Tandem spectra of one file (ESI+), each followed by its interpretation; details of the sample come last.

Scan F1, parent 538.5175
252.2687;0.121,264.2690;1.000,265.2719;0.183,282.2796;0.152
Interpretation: Head-group and chain ions give ceramide: Cer 18:1;O2/16:0, C34H67NO3, [M+H]+. Double-bond positions are not determined. RT 573 s.

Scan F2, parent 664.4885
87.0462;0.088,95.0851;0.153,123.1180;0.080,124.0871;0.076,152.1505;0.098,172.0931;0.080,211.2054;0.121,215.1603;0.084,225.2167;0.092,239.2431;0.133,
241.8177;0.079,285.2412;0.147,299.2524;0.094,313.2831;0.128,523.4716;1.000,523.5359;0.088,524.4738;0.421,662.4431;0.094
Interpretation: Fragments: 523.4716 C33H63O4+, 285.2412 C17H33O3+, 211.2054 C14H27O+, 95.0851 C7H11+. Lipid: PE 30:0 (C35H70NO8P, [M+H]+). RT 564 s.

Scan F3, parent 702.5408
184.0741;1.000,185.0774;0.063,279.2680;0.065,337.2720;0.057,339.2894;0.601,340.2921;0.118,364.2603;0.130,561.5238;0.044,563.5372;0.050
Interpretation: The ion is C39H77NO7P+. Class: Glycerophospholipids. (p = 1.00). RT 573 s.

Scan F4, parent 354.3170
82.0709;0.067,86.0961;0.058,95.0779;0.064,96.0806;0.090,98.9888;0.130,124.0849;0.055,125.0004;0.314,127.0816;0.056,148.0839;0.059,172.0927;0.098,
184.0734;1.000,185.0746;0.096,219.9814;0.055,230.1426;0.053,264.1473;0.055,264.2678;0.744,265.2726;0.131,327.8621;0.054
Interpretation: Not annotated. RT 552 s.

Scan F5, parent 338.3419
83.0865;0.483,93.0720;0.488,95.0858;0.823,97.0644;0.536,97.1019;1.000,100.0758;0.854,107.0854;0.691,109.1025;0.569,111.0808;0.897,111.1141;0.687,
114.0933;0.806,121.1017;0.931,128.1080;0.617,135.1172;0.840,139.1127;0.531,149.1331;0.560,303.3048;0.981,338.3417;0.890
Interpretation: C22H43NO, [M+H]+: FA 22:1 amide or an isomer (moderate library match). (fatty acid amide). RT 571 s.

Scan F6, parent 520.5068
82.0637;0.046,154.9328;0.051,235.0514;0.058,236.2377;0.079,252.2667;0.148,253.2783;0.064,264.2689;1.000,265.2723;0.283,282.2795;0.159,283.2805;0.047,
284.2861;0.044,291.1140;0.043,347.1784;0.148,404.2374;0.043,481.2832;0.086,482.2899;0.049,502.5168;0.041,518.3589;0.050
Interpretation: Head-group and chain ions give ceramide: Cer 18:1;O2/16:0, C34H67NO3, [M+H-H2O]+. RT 575 s.

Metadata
Mass spectrometer: maXis
This injection: method: C18 reversed phase, positive mode, LC-MS/MS, maXis Impact; run type: blank
Project: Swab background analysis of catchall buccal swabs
